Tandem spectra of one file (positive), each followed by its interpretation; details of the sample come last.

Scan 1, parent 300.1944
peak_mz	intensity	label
173.0826	542	C11H11NO+•
174.0887	125
184.0752	113	C12H10NO+
197.0832	115	C13H11NO+•
198.0903	177	C13H12NO+
210.0913	71
212.1061	90	C14H14NO+ loss of C5H12O
282.1851	308
298.1795	164
300.1951	999	C19H26NO2+ (precursor)
Call: Ion C19H26NO2+, likely [M+H]+ of C19H25NO2; structure open. tR 7.5 min.
Candidates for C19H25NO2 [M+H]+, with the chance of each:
- 1-hydroxy-3-methyl-2-[(E)-non-2-enyl]quinolin-4-one, CCCCCCC=CCc1c(C)c(=O)c2ccccc2n1O 29%
- 2-[(E)-1-hydroxynon-2-enyl]-3-methyl-1H-quinolin-4-one, CCCCCCC=CC(O)c1[nH]c2ccccc2c(=O)c1C 8%
- not listed 63%

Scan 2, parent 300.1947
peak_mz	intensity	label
144.0800	67	C10H10N+
173.0832	366	C11H11NO+•
174.0882	130
184.0755	85	C12H10NO+
197.0829	83	C13H11NO+•
198.0905	93	C13H12NO+
212.1056	95	C14H14NO+ loss of C5H12O
282.1845	233	C19H24NO+ loss of H2O
298.1796	300
300.1950	999	C19H26NO2+ (precursor)
Call: Ion C19H26NO2+, likely [M+H]+ of C19H25NO2; structure open. tR 7.5 min.
Candidates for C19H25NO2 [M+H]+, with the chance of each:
- CCCCCCC=CCc1c(C)c(O)c2ccccc2[n+]1[O-] 15%
- 2-[(E)-1-hydroxynon-2-enyl]-3-methyl-1H-quinolin-4-one, CCCCCCC=CC(O)c1[nH]c2ccccc2c(=O)c1C 6%
- CCCCCCC1OC1Cc1[nH]c2ccccc2c(=O)c1C (in silico) 3%
- CCCCCCCC(=O)Cc1[nH]c2ccccc2c(=O)c1C (in silico) 3%
- not listed 73%

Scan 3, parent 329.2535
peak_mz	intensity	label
70.0645	129	C4H8N+
112.0865	51	C5H10N3+
116.0699	410	C5H10NO2+
130.0966	70	C5H12N3O+
158.0922	160	C6H12N3O2+
175.1182	92	C6H15N4O2+
329.2552	999	C16H33N4O3+ (precursor)
Call: C16H32N4O3, [M+H]+: C10:0 N-Acyl Arginine or an isomer (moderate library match). NC(N)=NCCCC(NC(=O)CCCCCCCCC)C(=O)O. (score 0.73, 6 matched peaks). tR 7.5 min.

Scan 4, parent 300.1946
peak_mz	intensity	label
173.0828	653	C11H11NO+•
174.0888	150
184.0750	137	C12H10NO+
197.0829	145	C13H11NO+•
198.0906	230	C13H12NO+
210.0909	101
212.1059	162	C14H14NO+ loss of C5H12O
282.1845	371	C19H24NO+ loss of H2O
298.1794	259
300.1952	999	C19H26NO2+ (precursor)
Call: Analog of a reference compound (CCCCCCCCCc1c(C)c(O)c2ccccc2[n+]1[O-]); mass difference -2.0157, -H2. Likely C19H25NO2, observed as [M+H]+. The scaffold is a hypothesis. tR 7.5 min.

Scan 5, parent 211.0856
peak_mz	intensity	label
70.0645	72
86.0959	59
98.0591	59
154.0726	54
167.0602	111	C11H7N2+ loss of C2H4O
169.0751	625	C11H9N2+ loss of C2H2O
170.0788	78
193.0751	521	C13H9N2+ loss of H2O
194.0785	89
211.0859	999	C13H11N2O+ (precursor)
Call: Formula C13H10N2O, ion [M+H]+. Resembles 1-acetyl beta carboline (CC(=O)c1nccc2c1[nH]c1ccccc12) but not peak for peak; possibly an isomer. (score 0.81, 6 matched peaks). tR 7.6 min.

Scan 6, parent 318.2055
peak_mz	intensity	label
173.0832	307	C11H11NO+•
174.0907	271	C11H12NO+
186.0909	222	C12H12NO+
198.0902	42
202.0850	73	C12H12NO2+
282.1859	108
300.1952	272	C19H26NO2+ loss of H2O
301.1989	56
316.1903	163
318.2054	999	C19H28NO3+ (precursor)
Call: Composition C19H28NO3+; not identified further. tR 7.6 min.

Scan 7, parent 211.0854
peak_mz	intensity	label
115.0533	36
140.0491	23
167.0595	121	C11H7N2+ loss of C2H4O
168.0659	43
169.0751	566	C11H9N2+ loss of C2H2O
170.0784	66
192.0668	37
193.0751	484	C13H9N2+ loss of H2O
194.0781	68
211.0855	999	C13H11N2O+ (precursor)
Call: Level 2: 1-acetyl beta carboline | C13H10N2O | [M+H]+ | CC(=O)c1nccc2c1[nH]c1ccccc12. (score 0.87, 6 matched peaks). tR 7.6 min.

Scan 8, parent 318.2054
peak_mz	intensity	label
173.0824	330	C11H11NO+•
174.0900	280	C11H12NO+
186.0906	182	C12H12NO+
202.0855	54	C12H12NO2+
282.1847	94	C19H24NO+ loss of 2 H2O
298.1794	48
300.1946	371	C19H26NO2+ loss of H2O
301.1977	70
316.1888	141
318.2057	999	C19H28NO3+ (precursor)
Call: Composition C19H28NO3+; not identified further. tR 7.6 min.

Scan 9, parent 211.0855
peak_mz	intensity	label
115.0532	38
166.0639	34	C12H8N+ loss of CH3NO
167.0595	117	C11H7N2+ loss of C2H4O
168.0661	37
169.0751	597	C11H9N2+ loss of C2H2O
170.0784	75
192.0671	34
193.0751	515	C13H9N2+ loss of H2O
194.0784	71
211.0857	999	C13H11N2O+ (precursor)
Call: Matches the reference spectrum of 1-acetyl beta carboline. Formula C13H10N2O, ion [M+H]+, structure c1(C(C)=O)nccc2c1[nH]c1ccccc12. Isomers are not excluded. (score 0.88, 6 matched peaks). tR 7.7 min.

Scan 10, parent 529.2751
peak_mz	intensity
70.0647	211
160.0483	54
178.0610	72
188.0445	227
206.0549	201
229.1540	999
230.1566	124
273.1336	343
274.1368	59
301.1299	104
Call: Unassigned. tR 7.8 min.

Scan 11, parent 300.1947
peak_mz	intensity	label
173.0829	387	C11H11NO+•
174.0886	109
184.0746	151	C12H10NO+
197.0827	301	C13H11NO+•
198.0896	220	C13H12NO+
210.0908	173
224.1065	129
282.1844	999	C19H24NO+ loss of H2O
283.1882	175
300.1950	700	C19H26NO2+ (precursor)
Call: Ion C19H26NO2+, likely [M+H]+ of C19H25NO2; structure open. tR 7.8 min.
Candidates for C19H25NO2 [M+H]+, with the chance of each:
- 1-hydroxy-3-methyl-2-[(E)-non-2-enyl]quinolin-4-one, CCCCCCC=CCc1c(C)c(=O)c2ccccc2n1O 30%
- 2-[(E)-1-hydroxynon-2-enyl]-3-methyl-1H-quinolin-4-one, CCCCCCC=CC(O)c1[nH]c2ccccc2c(=O)c1C 12%
- not listed 58%

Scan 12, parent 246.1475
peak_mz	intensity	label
120.0807	52	C8H10N+
130.0641	61	C9H8N+
144.0800	64	C10H10N+
172.0750	55	C11H10NO+ loss of C4H10O
173.0830	441	C11H11NO+•
176.0704	65	C10H10NO2+ loss of C5H10
186.0914	74
187.0952	43
200.1064	153	C13H14NO+ loss of C2H6O
246.1479	999	C15H20NO2+ (precursor)
Call: Ion C15H20NO2+, likely [M+H]+ of C15H19NO2; structure open. Likely class: Quinolines and derivatives. tR 8.1 min.

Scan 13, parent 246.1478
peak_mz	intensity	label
120.0801	61	C8H10N+
130.0643	92	C9H8N+
144.0806	117	C10H10N+
172.0750	111	C11H10NO+ loss of C4H10O
173.0831	608	C11H11NO+•
174.0866	87
176.0706	91	C10H10NO2+ loss of C5H10
186.0909	140	C12H12NO+ loss of C3H8O
200.1064	252	C13H14NO+ loss of C2H6O
246.1480	999	C15H20NO2+ (precursor)
Call: Ion C15H20NO2+, likely [M+H]+ of C15H19NO2; structure open. tR 8.1 min.

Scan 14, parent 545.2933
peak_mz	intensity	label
138.0518	79	C5H9NNaO2+
158.1172	50	C8H16NO2+
237.1198	93	C10H18N2NaO3+
334.1727	141	C15H25N3NaO4+
349.1745	210
373.0691	53
402.2357	168
448.2398	164
530.1807	78
545.2936	999	C26H42N4NaO7+ (precursor)
Call: Ion C26H42N4NaO7+, likely [M+Na]+ of C26H42N4O7; structure open. tR 8.2 min.

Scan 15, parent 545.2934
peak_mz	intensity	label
138.0522	59	C5H9NNaO2+
235.1425	54	C13H19N2O2+
237.1196	154	C10H18N2NaO3+
334.1735	161	C17H24N3O4+
349.1731	169	C18H25N2O5+
402.2363	165
403.2366	48
448.2414	191
449.2449	41
545.2937	999	C26H42N4NaO7+ (precursor)
Call: Ion C26H42N4NaO7+, likely [M+Na]+ of C26H42N4O7; structure open. tR 8.3 min.

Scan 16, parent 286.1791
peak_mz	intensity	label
159.0669	294	C10H9NO+•
160.0707	37
172.0748	200	C11H10NO+
173.0822	116	C11H11NO+•
183.0673	53	C12H9NO+•
184.0748	56	C12H10NO+
196.0761	36
197.0835	43
268.1685	60	C18H22NO+ loss of H2O
286.1790	999	C18H24NO2+ (precursor)
Call: Ion C18H24NO2+, likely [M+H]+ of C18H23NO2; structure open. tR 8.3 min.
Candidates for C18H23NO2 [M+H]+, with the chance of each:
- CCCCCCC(=O)CCc1cc(=O)c2ccccc2[nH]1 (in silico) 15%
- 3-methyl-2-octanoyl-1H-quinolin-4-one, CCCCCCCC(=O)c1[nH]c2ccccc2c(=O)c1C 6%
- CC(=O)CCCCCCCc1cc(=O)c2ccccc2[nH]1 3%
- not listed 76%

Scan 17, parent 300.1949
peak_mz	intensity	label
172.0745	129	C11H10NO+
173.0828	271	C11H11NO+•
184.0748	127	C12H10NO+
197.0822	247	C13H11NO+•
198.0892	151
210.0904	121
224.1065	142
282.1843	999	C19H24NO+ loss of H2O
283.1882	205
300.1952	280	C19H26NO2+ (precursor)
Call: Ion C19H26NO2+, likely [M+H]+ of C19H25NO2; structure open. Likely class: Quinolines and derivatives. tR 8.3 min.
Candidates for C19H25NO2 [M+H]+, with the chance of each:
- 1-hydroxy-3-methyl-2-[(E)-non-2-enyl]quinolin-4-one, CCCCCCC=CCc1c(C)c(=O)c2ccccc2n1O 30%
- 2-[(E)-1-hydroxynon-2-enyl]-3-methyl-1H-quinolin-4-one, CCCCCCC=CC(O)c1[nH]c2ccccc2c(=O)c1C 12%
- not listed 58%

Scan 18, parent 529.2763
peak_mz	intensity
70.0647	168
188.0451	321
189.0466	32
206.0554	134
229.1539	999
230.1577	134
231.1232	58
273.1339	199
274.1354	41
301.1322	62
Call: Not annotated. tR 8.3 min.

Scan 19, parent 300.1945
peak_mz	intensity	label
173.0828	237	C11H11NO+•
184.0749	102	C12H10NO+
197.0824	261	C13H11NO+•
198.0903	168	C13H12NO+
210.0911	137
211.0981	105	C14H13NO+•
224.1060	127
282.1846	999	C19H24NO+ loss of H2O
283.1875	183
300.1953	264	C19H26NO2+ (precursor)
Call: Ion C19H26NO2+, likely [M+H]+ of C19H25NO2; structure open. Likely class: Quinolines and derivatives. tR 8.3 min.
Candidates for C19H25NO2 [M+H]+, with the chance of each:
- 1-hydroxy-3-methyl-2-[(E)-non-2-enyl]quinolin-4-one, CCCCCCC=CCc1c(C)c(=O)c2ccccc2n1O 30%
- 2-[(E)-1-hydroxynon-2-enyl]-3-methyl-1H-quinolin-4-one, CCCCCCC=CC(O)c1[nH]c2ccccc2c(=O)c1C 12%
- not listed 58%

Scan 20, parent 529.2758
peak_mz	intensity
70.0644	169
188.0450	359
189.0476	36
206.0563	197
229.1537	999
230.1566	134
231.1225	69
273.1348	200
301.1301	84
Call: No confident match or formula. tR 8.3 min.

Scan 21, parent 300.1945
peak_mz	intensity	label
173.0827	231	C11H11NO+•
184.0748	129	C12H10NO+
197.0828	247	C13H11NO+•
198.0906	158	C13H12NO+
210.0908	133
211.0976	89
224.1062	112
282.1844	999	C19H24NO+ loss of H2O
283.1875	196
300.1946	277	C19H26NO2+ (precursor)
Call: Ion C19H26NO2+, likely [M+H]+ of C19H25NO2; structure open. Likely class: Quinolines and derivatives. tR 8.4 min.
Candidates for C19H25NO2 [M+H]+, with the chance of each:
- 1-hydroxy-3-methyl-2-[(E)-non-2-enyl]quinolin-4-one, CCCCCCC=CCc1c(C)c(=O)c2ccccc2n1O 30%
- 2-[(E)-1-hydroxynon-2-enyl]-3-methyl-1H-quinolin-4-one, CCCCCCC=CC(O)c1[nH]c2ccccc2c(=O)c1C 12%
- not listed 58%

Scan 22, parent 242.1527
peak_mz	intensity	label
144.0799	142	C10H10N+ loss of C6H10O
159.0673	35
172.0751	37	C11H10NO+ loss of C5H10
173.0827	497	C11H11NO+•
174.0870	57
184.0746	196	C12H10NO+ loss of C4H10
186.0902	52	C12H12NO+ loss of C4H8
198.0904	105	C13H12NO+ loss of C3H8
200.1068	35	C13H14NO+ loss of C3H6
242.1529	999	C16H20NO+ (precursor)
Call: The ion is best explained as C16H20NO+. tR 8.4 min.

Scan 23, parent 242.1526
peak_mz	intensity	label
159.0671	635	C10H9NO+•
160.0714	89
172.0751	138	C11H10NO+ loss of C5H10
173.0825	160	C11H11NO+•
184.0749	160	C12H10NO+ loss of C4H10
185.0811	58
186.0903	48	C12H12NO+ loss of C4H8
198.0905	125	C13H12NO+ loss of C3H8
199.0972	53
242.1532	999	C16H20NO+ (precursor)
Call: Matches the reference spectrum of 2-(hept-2-en-1-yl)quinolin-4(1H)-one. Formula C16H19NO, ion [M+H]+, structure c1cccc2[nH]c(CC=CCCCC)cc(=O)c12. tR 8.4 min.

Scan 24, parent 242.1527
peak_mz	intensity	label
158.0598	47	C10H8NO+ loss of C6H12
159.0673	722	C10H9NO+•
160.0715	101
172.0752	150	C11H10NO+ loss of C5H10
173.0823	86	C11H11NO+•
184.0751	149	C12H10NO+ loss of C4H10
185.0816	57
186.0904	48	C12H12NO+ loss of C4H8
198.0910	125	C13H12NO+ loss of C3H8
242.1534	999	C16H20NO+ (precursor)
Call: [M+H]+ of 2-(hept-2-en-1-yl)quinolin-4(1H)-one (C16H19NO); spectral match. CCCCC=CCc1cc(=O)c2ccccc2[nH]1. tR 8.5 min.

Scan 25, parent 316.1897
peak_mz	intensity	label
173.0829	145	C11H11NO+•
184.0747	135	C12H10NO+
186.0911	157	C12H12NO+
189.0775	164	C11H11NO2+•
200.1065	229	C13H14NO+
228.1015	999	C14H14NO2+ loss of C5H12O
229.1050	165
298.1803	243
300.1965	183
316.1899	412	C19H26NO3+ (precursor)
Call: Composition C19H26NO3+; not identified further. tR 8.5 min.

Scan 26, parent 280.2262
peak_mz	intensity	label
106.0649	45	C7H8N+
120.0439	96	C7H6NO+
148.0750	170	C9H10NO+
149.0823	349	C9H11NO+•
150.0887	68
167.0923	81	C9H13NO2+•
249.0647	30
262.2161	597	C17H28NO+ loss of H2O
263.2195	104
280.2266	999	C17H30NO2+ (precursor)
Call: Ion C17H30NO2+, likely [M+H]+ of C17H29NO2; structure open. tR 8.5 min.

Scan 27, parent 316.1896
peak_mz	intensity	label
173.0828	142	C11H11NO+•
186.0907	111	C12H12NO+
189.0780	95
198.0904	81	C13H12NO+
200.1065	213	C13H14NO+
228.1010	999	C14H14NO2+ loss of C5H12O
229.1051	172
298.1801	200
300.1960	107
316.1901	417	C19H26NO3+ (precursor)
Call: Ion C19H26NO3+, likely [M+H]+ of C19H25NO3; structure open. tR 8.5 min.

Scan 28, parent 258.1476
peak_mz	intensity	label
144.0439	43	C9H6NO+
158.0597	147	C10H8NO+
159.0672	186	C10H9NO+•
160.0733	52
162.0543	66	C9H8NO2+ loss of C7H12
172.0751	63	C11H10NO+ loss of C5H10O
175.0619	71	C10H9NO2+•
184.0752	166	C12H10NO+ loss of C4H10O
198.0911	114	C13H12NO+ loss of C3H8O
258.1485	999	C16H20NO2+ (precursor)
Call: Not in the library, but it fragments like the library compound (CCCCCC=CCc1c(C)c(O)c2ccccc2[n+]1[O-]) offset by -28.0313 = -C2H4. That gives C16H19NO2 ([M+H]+). tR 8.6 min.

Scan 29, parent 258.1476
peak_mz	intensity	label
158.0592	186	C10H8NO+
159.0669	195	C10H9NO+•
160.0732	56
162.0544	59	C9H8NO2+ loss of C7H12
172.0748	75	C11H10NO+ loss of C5H10O
175.0621	69	C10H9NO2+•
184.0752	172	C12H10NO+ loss of C4H10O
198.0907	110	C13H12NO+ loss of C3H8O
212.1063	57	C14H14NO+ loss of C2H6O
258.1482	999	C16H20NO2+ (precursor)
Call: Formula C16H19NO2 ([M+H]+), rings plus double bonds: 8. No structure assigned. tR 8.6 min.

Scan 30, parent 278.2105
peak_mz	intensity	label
134.0596	54	C8H8NO+
148.0751	344	C9H10NO+
149.0819	138	C9H11NO+•
162.0907	95	C10H12NO+
166.0853	82	C9H12NO2+
167.0925	104	C9H13NO2+•
174.0914	59
260.2001	106	C17H26NO+ loss of H2O
262.2157	69
278.2106	999	C17H28NO2+ (precursor)
Call: Composition C17H28NO2+; not identified further. tR 8.6 min.

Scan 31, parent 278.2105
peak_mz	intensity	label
134.0590	78	C8H8NO+
135.0670	42	C8H9NO+•
148.0750	343	C9H10NO+
149.0825	148	C9H11NO+•
162.0913	78	C10H12NO+
166.0856	82	C9H12NO2+
167.0929	92	C9H13NO2+•
174.0912	59
260.2007	127
278.2105	999	C17H28NO2+ (precursor)
Call: Composition C17H28NO2+; not identified further. tR 8.6 min.

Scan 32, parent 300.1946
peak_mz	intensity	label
173.0823	102	C11H11NO+•
174.0905	262	C11H12NO+
186.0907	276	C12H12NO+
197.0829	498	C13H11NO+•
198.0893	192	C13H12NO+
211.0983	171	C14H13NO+•
212.1640	114	C12H22NO2+ loss of C7H4
282.1846	698	C19H24NO+ loss of H2O
283.1878	127
300.1951	999	C19H26NO2+ (precursor)
Call: Ion C19H26NO2+, likely [M+H]+ of C19H25NO2; structure open. Likely class: Quinolines and derivatives. tR 8.7 min.
Candidates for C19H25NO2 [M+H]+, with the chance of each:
- 2-[(E)-1-hydroxynon-2-enyl]-3-methyl-1H-quinolin-4-one, CCCCCCC=CC(O)c1[nH]c2ccccc2c(=O)c1C 28%
- not listed 72%

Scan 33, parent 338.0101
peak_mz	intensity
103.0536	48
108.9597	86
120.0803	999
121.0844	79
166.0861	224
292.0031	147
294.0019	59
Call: Not annotated. tR 8.7 min.

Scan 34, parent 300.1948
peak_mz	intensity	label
173.0830	120	C11H11NO+•
174.0907	301	C11H12NO+
186.0907	388	C12H12NO+
197.0828	624	C13H11NO+•
198.0891	264
211.0989	186	C14H13NO+•
212.1642	167	C12H22NO2+ loss of C7H4
282.1848	672	C19H24NO+ loss of H2O
283.1874	147
300.1953	999	C19H26NO2+ (precursor)
Call: Ion C19H26NO2+, likely [M+H]+ of C19H25NO2; structure open. Likely class: Quinolines and derivatives. tR 8.7 min.
Candidates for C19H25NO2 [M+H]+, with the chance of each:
- 2-[(E)-1-hydroxynon-2-enyl]-3-methyl-1H-quinolin-4-one, CCCCCCC=CC(O)c1[nH]c2ccccc2c(=O)c1C 28%
- not listed 72%

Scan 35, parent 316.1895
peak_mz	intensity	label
172.0751	125	C11H10NO+
173.0825	295	C11H11NO+•
184.0751	156	C12H10NO+
188.0701	423	C11H10NO2+
189.0771	280	C11H11NO2+•
202.0859	170	C12H12NO2+
270.1852	194
296.2009	123
298.1804	124
316.1899	999	C19H26NO3+ (precursor)
Call: Ion C19H26NO3+; neutral C19H25NO3, RDBE 8; structure open. tR 8.7 min.

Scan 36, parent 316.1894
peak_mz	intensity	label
172.0749	122	C11H10NO+
173.0827	275	C11H11NO+•
184.0743	165	C12H10NO+
188.0703	537	C11H10NO2+
189.0775	348	C11H11NO2+•
202.0860	236	C12H12NO2+
270.1853	121
296.2013	123
298.1792	126	C19H24NO2+ loss of H2O
316.1898	999	C19H26NO3+ (precursor)
Call: Formula C19H25NO3 ([M+H]+), rings plus double bonds: 8. No structure assigned. tR 8.8 min.

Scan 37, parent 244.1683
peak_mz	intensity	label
118.0856	32
120.0801	64	C8H10N+
159.0673	416	C10H9NO+•
160.0740	52	C10H10NO+ loss of C6H12
172.0756	103	C11H10NO+ loss of C5H12
173.0810	33
242.1534	77
244.1694	999	C16H22NO+ (precursor)
Call: [M+H]+ of C16H21NO: HHQ, CCCCCCCc1cc(=O)c2ccccc2[nH]1. tR 8.8 min.
Candidates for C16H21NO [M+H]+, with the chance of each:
- HHQ, CCCCCCCc1cc(=O)c2ccccc2[nH]1 97%
- not listed 3%

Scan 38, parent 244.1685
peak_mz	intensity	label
72.0806	24	C4H10N+
118.0866	46
120.0804	41	C8H10N+
154.0733	24
159.0675	446	C10H9NO+•
160.0717	64
172.0750	115	C11H10NO+ loss of C5H12
173.0823	33
242.1541	48
244.1690	999	C16H22NO+ (precursor)
Call: [M+H]+ of C16H21NO: HHQ, CCCCCCCc1cc(=O)c2ccccc2[nH]1. Likely class: Quinolines and derivatives. tR 8.8 min.
Candidates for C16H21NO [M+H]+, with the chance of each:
- HHQ, CCCCCCCc1cc(=O)c2ccccc2[nH]1 97%
- not listed 3%

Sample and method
Species: Burkholderia
Mass spectrometer: impact
Strain: Burkholderia thailandensis E264
Extract: ethyl acetate
Medium: LB
Time: 48 h
Project: Burkholderia trimethoprim LB
